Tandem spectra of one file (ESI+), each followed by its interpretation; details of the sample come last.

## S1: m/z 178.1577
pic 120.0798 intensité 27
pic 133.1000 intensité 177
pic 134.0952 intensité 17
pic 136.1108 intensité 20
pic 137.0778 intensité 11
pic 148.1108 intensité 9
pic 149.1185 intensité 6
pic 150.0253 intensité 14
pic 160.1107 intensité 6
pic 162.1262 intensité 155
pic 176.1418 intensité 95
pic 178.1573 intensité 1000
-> Ion C12H20N+, likely [M+H]+ of C12H19N; structure open. Likely class: Benzene and substituted derivatives. Retention 7.8 min.
Candidates for C12H19N [M+H]+, with the chance of each: 2,6-Diisopropylaniline, CC(C)c1cccc(C(C)C)c1N 31% | not listed 69%
Assigned peaks: 120.0798 C8H10N+ loss of C4H10 | 133.1000 C10H13+ loss of C2H7N | 134.0952 C9H12N+ loss of C3H8 | 136.1108 C9H14N+ loss of C3H6 | 148.1108 C10H14N+ loss of C2H6 | 162.1262 C11H16N+ loss of CH4 | 178.1573 C12H20N+ (precursor)

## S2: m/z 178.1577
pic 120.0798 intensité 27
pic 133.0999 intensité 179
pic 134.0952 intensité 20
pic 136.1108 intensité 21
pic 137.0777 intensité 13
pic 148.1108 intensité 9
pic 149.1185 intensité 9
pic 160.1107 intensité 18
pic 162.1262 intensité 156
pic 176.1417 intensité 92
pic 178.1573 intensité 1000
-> Ion C12H20N+, likely [M+H]+ of C12H19N; structure open. Retention 8.1 min.
Candidates for C12H19N [M+H]+, with the chance of each: 2,6-Diisopropylaniline, CC(C)c1cccc(C(C)C)c1N 31% | not listed 69%
Assigned peaks: 120.0798 C8H10N+ loss of C4H10 | 133.0999 C10H13+ loss of C2H7N | 134.0952 C9H12N+ loss of C3H8 | 136.1108 C9H14N+ loss of C3H6 | 148.1108 C10H14N+ loss of C2H6 | 162.1262 C11H16N+ loss of CH4 | 178.1573 C12H20N+ (precursor)

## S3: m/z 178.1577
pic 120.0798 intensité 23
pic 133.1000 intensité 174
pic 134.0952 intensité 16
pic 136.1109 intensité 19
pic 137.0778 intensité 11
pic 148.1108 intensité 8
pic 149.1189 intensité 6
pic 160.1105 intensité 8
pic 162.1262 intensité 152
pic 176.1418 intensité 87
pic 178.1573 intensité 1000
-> Ion C12H20N+, likely [M+H]+ of C12H19N; structure open. Retention 7.5 min.
Candidates for C12H19N [M+H]+, with the chance of each: 2,6-Diisopropylaniline, CC(C)c1cccc(C(C)C)c1N 31% | not listed 69%
Assigned peaks: 120.0798 C8H10N+ loss of C4H10 | 133.1000 C10H13+ loss of C2H7N | 134.0952 C9H12N+ loss of C3H8 | 136.1109 C9H14N+ loss of C3H6 | 148.1108 C10H14N+ loss of C2H6 | 162.1262 C11H16N+ loss of CH4 | 178.1573 C12H20N+ (precursor)

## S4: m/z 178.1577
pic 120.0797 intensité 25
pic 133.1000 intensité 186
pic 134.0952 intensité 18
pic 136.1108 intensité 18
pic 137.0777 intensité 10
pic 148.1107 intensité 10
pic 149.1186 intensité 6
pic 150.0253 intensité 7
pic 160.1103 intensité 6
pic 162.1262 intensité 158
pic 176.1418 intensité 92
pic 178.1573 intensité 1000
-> Ion C12H20N+, likely [M+H]+ of C12H19N; structure open. Retention 7.9 min.
Candidates for C12H19N [M+H]+, with the chance of each: 2,6-Diisopropylaniline, CC(C)c1cccc(C(C)C)c1N 31% | not listed 69%
Assigned peaks: 120.0797 C8H10N+ loss of C4H10 | 133.1000 C10H13+ loss of C2H7N | 134.0952 C9H12N+ loss of C3H8 | 136.1108 C9H14N+ loss of C3H6 | 148.1107 C10H14N+ loss of C2H6 | 162.1262 C11H16N+ loss of CH4 | 178.1573 C12H20N+ (precursor)

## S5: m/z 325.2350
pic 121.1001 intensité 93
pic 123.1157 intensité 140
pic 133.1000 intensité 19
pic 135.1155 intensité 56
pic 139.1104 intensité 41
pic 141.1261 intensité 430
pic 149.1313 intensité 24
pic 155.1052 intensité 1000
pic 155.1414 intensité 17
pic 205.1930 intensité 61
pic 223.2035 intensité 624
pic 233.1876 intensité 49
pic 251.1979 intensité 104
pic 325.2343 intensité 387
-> Tentative composition C19H33O4+. Retention 8.0 min.
Assigned peaks: 121.1001 C9H13+ | 123.1157 C9H15+ | 135.1155 C10H15+ | 139.1104 C9H15O+ | 141.1261 C9H17O+ | 155.1052 C9H15O2+ | 205.1930 C15H25+ | 223.2035 C15H27O+ | 233.1876 C16H25O+ loss of C3H8O3 | 251.1979 C16H27O2+ loss of C3H6O2 | 325.2343 C19H33O4+ (precursor)

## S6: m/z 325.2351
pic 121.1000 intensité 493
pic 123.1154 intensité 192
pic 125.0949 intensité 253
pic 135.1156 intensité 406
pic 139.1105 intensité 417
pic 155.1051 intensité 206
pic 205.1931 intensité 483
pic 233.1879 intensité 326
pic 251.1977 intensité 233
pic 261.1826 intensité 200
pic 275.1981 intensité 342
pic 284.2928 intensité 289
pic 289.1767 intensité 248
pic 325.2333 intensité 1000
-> Tentative composition C19H33O4+. Retention 8.2 min.
Assigned peaks: 121.1000 C9H13+ | 123.1154 C9H15+ | 125.0949 C8H13O+ | 135.1156 C10H15+ | 139.1105 C9H15O+ | 155.1051 C9H15O2+ | 205.1931 C15H25+ | 233.1879 C16H25O+ loss of C3H8O3 | 251.1977 C16H27O2+ loss of C3H6O2 | 261.1826 C17H25O2+ loss of C2H8O2 | 275.1981 C18H27O2+ loss of CH6O2 | 325.2333 C19H33O4+ (precursor)

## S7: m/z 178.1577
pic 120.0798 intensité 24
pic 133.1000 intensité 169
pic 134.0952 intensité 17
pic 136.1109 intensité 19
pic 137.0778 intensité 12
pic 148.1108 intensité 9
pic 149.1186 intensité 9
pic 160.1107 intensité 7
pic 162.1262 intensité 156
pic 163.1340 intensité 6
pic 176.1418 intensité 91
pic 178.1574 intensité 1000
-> Ion C12H20N+, likely [M+H]+ of C12H19N; structure open. Likely class: Benzene and substituted derivatives. Retention 8.0 min.
Candidates for C12H19N [M+H]+, with the chance of each: 2,6-Diisopropylaniline, CC(C)c1cccc(C(C)C)c1N 31% | not listed 69%
Assigned peaks: 120.0798 C8H10N+ loss of C4H10 | 133.1000 C10H13+ loss of C2H7N | 134.0952 C9H12N+ loss of C3H8 | 136.1109 C9H14N+ loss of C3H6 | 148.1108 C10H14N+ loss of C2H6 | 162.1262 C11H16N+ loss of CH4 | 178.1574 C12H20N+ (precursor)

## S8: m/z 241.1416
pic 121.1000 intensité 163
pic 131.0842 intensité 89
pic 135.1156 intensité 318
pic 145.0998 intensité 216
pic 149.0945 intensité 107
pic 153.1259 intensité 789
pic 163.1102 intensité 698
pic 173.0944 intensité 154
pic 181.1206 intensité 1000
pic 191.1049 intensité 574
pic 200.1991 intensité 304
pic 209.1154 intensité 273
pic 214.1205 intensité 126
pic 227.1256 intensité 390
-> Ion formula C13H21O4+; adduct and structure open. Retention 8.0 min.
Assigned peaks: 121.1000 C9H13+ | 131.0842 C10H11+ | 135.1156 C10H15+ | 145.0998 C11H13+ loss of C2H8O4 | 149.0945 C10H13O+ loss of C3H8O3 | 153.1259 C10H17O+ loss of C3H4O3 | 163.1102 C11H15O+ loss of C2H6O3 | 173.0944 C12H13O+ loss of CH8O3 | 181.1206 C11H17O2+ loss of C2H4O2 | 191.1049 C12H15O2+ loss of CH6O2 | 209.1154 C12H17O3+ loss of CH4O | 227.1256 C12H19O4+ loss of CH2

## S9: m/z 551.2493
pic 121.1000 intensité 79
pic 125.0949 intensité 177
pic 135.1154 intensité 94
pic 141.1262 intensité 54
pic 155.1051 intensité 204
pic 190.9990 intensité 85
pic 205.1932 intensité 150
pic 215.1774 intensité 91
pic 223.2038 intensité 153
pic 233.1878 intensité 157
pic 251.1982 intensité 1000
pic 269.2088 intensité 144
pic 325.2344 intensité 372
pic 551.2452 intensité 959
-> C23H37F2N4O9+ fits the precursor and fragments; [M+H]+ of C23H36F2N4O9. Structure not assigned. Retention 7.8 min.
Assigned peaks: 121.1000 C9H13+ | 125.0949 C8H13O+ | 135.1154 C10H15+ | 141.1262 C9H17O+ | 155.1051 C9H15O2+ | 205.1932 C15H25+ | 215.1774 C16H23+ | 223.2038 C15H27O+ | 233.1878 C16H25O+ | 251.1982 C16H27O2+ | 269.2088 C16H29O3+ | 325.2344 C19H33O4+ | 551.2452 C23H37F2N4O9+ (precursor)

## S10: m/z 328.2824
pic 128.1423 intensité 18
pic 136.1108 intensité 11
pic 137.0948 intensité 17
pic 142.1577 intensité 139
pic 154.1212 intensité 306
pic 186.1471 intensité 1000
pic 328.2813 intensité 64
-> Tentative composition C19H38NO3+. Retention 7.8 min.
Assigned peaks: 142.1577 C9H20N+ | 154.1212 C9H16NO+ | 186.1471 C10H20NO2+ | 328.2813 C19H38NO3+ (precursor)

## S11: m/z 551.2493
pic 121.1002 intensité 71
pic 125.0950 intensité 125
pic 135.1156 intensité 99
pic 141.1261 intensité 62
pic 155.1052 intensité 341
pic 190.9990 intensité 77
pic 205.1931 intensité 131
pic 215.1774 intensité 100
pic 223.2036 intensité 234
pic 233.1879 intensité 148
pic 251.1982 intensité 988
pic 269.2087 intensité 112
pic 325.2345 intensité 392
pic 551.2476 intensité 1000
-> Level 4: C23H37F2N4O9+. Retention 7.7 min.
Assigned peaks: 121.1002 C9H13+ | 125.0950 C8H13O+ | 135.1156 C10H15+ | 141.1261 C9H17O+ | 155.1052 C9H15O2+ | 205.1931 C15H25+ | 215.1774 C16H23+ | 223.2036 C15H27O+ | 233.1879 C16H25O+ | 251.1982 C16H27O2+ | 269.2087 C16H29O3+ | 325.2345 C19H33O4+ | 551.2476 C23H37F2N4O9+ (precursor)

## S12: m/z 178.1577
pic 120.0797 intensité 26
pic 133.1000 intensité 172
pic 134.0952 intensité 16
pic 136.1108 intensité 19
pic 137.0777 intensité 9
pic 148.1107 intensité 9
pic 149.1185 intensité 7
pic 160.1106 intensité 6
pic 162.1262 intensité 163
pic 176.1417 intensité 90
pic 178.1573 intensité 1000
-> Ion C12H20N+, likely [M+H]+ of C12H19N; structure open. Retention 7.6 min.
Candidates for C12H19N [M+H]+, with the chance of each: 2,6-Diisopropylaniline, CC(C)c1cccc(C(C)C)c1N 31% | not listed 69%
Assigned peaks: 120.0797 C8H10N+ loss of C4H10 | 133.1000 C10H13+ loss of C2H7N | 134.0952 C9H12N+ loss of C3H8 | 136.1108 C9H14N+ loss of C3H6 | 148.1107 C10H14N+ loss of C2H6 | 162.1262 C11H16N+ loss of CH4 | 178.1573 C12H20N+ (precursor)

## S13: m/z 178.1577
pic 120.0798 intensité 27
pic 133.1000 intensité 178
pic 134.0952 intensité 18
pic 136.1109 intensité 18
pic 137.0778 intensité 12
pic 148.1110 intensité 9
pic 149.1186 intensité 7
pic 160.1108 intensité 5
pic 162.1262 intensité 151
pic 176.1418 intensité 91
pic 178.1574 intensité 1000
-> Ion C12H20N+, likely [M+H]+ of C12H19N; structure open. Retention 7.7 min.
Candidates for C12H19N [M+H]+, with the chance of each: 2,6-Diisopropylaniline, CC(C)c1cccc(C(C)C)c1N 31% | not listed 69%
Assigned peaks: 120.0798 C8H10N+ loss of C4H10 | 133.1000 C10H13+ loss of C2H7N | 134.0952 C9H12N+ loss of C3H8 | 136.1109 C9H14N+ loss of C3H6 | 148.1110 C10H14N+ loss of C2H6 | 162.1262 C11H16N+ loss of CH4 | 178.1574 C12H20N+ (precursor)

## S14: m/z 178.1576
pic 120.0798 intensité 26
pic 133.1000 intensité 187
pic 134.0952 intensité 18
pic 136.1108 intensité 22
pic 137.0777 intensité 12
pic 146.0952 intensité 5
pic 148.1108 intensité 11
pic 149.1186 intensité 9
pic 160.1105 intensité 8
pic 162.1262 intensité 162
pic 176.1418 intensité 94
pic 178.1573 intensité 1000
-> Ion C12H20N+, likely [M+H]+ of C12H19N; structure open. Retention 8.2 min.
Candidates for C12H19N [M+H]+, with the chance of each: 2,6-Diisopropylaniline, CC(C)c1cccc(C(C)C)c1N 31% | not listed 69%
Assigned peaks: 120.0798 C8H10N+ loss of C4H10 | 133.1000 C10H13+ loss of C2H7N | 134.0952 C9H12N+ loss of C3H8 | 136.1108 C9H14N+ loss of C3H6 | 148.1108 C10H14N+ loss of C2H6 | 162.1262 C11H16N+ loss of CH4 | 178.1573 C12H20N+ (precursor)

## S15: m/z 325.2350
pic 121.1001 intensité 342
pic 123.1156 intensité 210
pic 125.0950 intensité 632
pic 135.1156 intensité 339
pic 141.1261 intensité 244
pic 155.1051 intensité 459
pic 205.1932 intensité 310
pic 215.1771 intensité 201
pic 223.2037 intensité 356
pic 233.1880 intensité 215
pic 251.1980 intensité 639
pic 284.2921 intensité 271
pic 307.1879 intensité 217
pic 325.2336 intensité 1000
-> Tentative composition C19H33O4+. Retention 8.1 min.
Assigned peaks: 121.1001 C9H13+ | 123.1156 C9H15+ | 125.0950 C8H13O+ | 135.1156 C10H15+ | 141.1261 C9H17O+ | 155.1051 C9H15O2+ | 205.1932 C15H25+ | 215.1771 C16H23+ | 223.2037 C15H27O+ | 233.1880 C16H25O+ loss of C3H8O3 | 251.1980 C16H27O2+ loss of C3H6O2 | 325.2336 C19H33O4+ (precursor)

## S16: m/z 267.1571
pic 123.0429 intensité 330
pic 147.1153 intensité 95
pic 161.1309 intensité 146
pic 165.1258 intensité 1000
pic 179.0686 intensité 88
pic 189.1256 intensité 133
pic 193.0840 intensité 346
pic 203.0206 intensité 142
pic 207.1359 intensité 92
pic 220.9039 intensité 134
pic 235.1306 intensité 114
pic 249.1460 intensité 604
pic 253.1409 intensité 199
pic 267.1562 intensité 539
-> Ion formula C15H23O4+; adduct and structure open. Retention 7.6 min.
Assigned peaks: 123.0429 C7H7O2+ | 147.1153 C11H15+ | 161.1309 C12H17+ | 165.1258 C11H17O+ | 179.0686 C10H11O3+ loss of C5H12O | 189.1256 C13H17O+ loss of C2H6O3 | 193.0840 C11H13O3+ loss of C4H10O | 207.1359 C13H19O2+ loss of C2H4O2 | 235.1306 C14H19O3+ loss of CH4O | 249.1460 C15H21O3+ loss of H2O | 253.1409 C14H21O4+ loss of CH2 | 267.1562 C15H23O4+ (precursor)

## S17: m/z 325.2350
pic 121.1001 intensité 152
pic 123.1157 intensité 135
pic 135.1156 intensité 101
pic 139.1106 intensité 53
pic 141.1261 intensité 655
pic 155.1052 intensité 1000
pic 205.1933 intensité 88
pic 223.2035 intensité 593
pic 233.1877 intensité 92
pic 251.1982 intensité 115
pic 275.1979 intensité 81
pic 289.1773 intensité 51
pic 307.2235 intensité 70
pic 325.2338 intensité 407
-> Tentative composition C19H33O4+. Retention 7.8 min.
Assigned peaks: 121.1001 C9H13+ | 123.1157 C9H15+ | 135.1156 C10H15+ | 139.1106 C9H15O+ | 141.1261 C9H17O+ | 155.1052 C9H15O2+ | 205.1933 C15H25+ | 223.2035 C15H27O+ | 233.1877 C16H25O+ loss of C3H8O3 | 251.1982 C16H27O2+ loss of C3H6O2 | 275.1979 C18H27O2+ loss of CH6O2 | 307.2235 C19H31O3+ loss of H2O | 325.2338 C19H33O4+ (precursor)

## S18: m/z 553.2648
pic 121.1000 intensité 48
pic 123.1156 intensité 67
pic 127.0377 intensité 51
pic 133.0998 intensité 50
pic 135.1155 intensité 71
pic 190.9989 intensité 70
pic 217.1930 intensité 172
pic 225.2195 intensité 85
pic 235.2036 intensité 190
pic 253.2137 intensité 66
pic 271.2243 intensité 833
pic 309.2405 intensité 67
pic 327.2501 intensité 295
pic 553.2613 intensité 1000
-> Level 4: C23H38F2N4O9 | [M+H]+. Retention 8.2 min.
Assigned peaks: 121.1000 C9H13+ | 123.1156 C9H15+ | 127.0377 C6H7O3+ | 133.0998 C10H13+ | 135.1155 C10H15+ | 217.1930 C16H25+ | 225.2195 C15H29O+ | 235.2036 C16H27O+ | 253.2137 C16H29O2+ | 271.2243 C16H31O3+ | 327.2501 C19H35O4+ | 553.2613 C23H39F2N4O9+ (precursor)

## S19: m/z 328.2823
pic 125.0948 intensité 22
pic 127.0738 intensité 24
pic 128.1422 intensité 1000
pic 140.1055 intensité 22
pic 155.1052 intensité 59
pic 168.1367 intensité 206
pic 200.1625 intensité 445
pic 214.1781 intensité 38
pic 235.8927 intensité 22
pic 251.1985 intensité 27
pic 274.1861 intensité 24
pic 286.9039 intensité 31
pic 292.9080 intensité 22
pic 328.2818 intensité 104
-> Ion formula C19H38NO3+; adduct and structure open. Retention 7.6 min.
Assigned peaks: 128.1422 C8H18N+ | 155.1052 C9H15O2+ | 168.1367 C10H18NO+ | 200.1625 C11H22NO2+ | 328.2818 C19H38NO3+ (precursor)

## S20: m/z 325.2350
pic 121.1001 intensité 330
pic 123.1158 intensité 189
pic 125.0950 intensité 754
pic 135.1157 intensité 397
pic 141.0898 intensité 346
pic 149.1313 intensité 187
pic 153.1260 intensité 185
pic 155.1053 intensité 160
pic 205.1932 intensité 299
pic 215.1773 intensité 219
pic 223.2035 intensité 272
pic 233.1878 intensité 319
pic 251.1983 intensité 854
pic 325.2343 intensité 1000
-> Tentative composition C19H33O4+. Retention 7.9 min.
Assigned peaks: 121.1001 C9H13+ | 123.1158 C9H15+ | 125.0950 C8H13O+ | 135.1157 C10H15+ | 141.0898 C8H13O2+ | 149.1313 C11H17+ | 153.1260 C10H17O+ | 155.1053 C9H15O2+ | 205.1932 C15H25+ | 215.1773 C16H23+ | 223.2035 C15H27O+ | 233.1878 C16H25O+ loss of C3H8O3 | 251.1983 C16H27O2+ loss of C3H6O2 | 325.2343 C19H33O4+ (precursor)

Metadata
Acquired on: Orbitrap Fusion
Preparation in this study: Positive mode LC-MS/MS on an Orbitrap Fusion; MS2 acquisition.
Run details: method: positive mode, MS2, Orbitrap Fusion
Project: DOM Interlab-LCMS 2021 - lab20
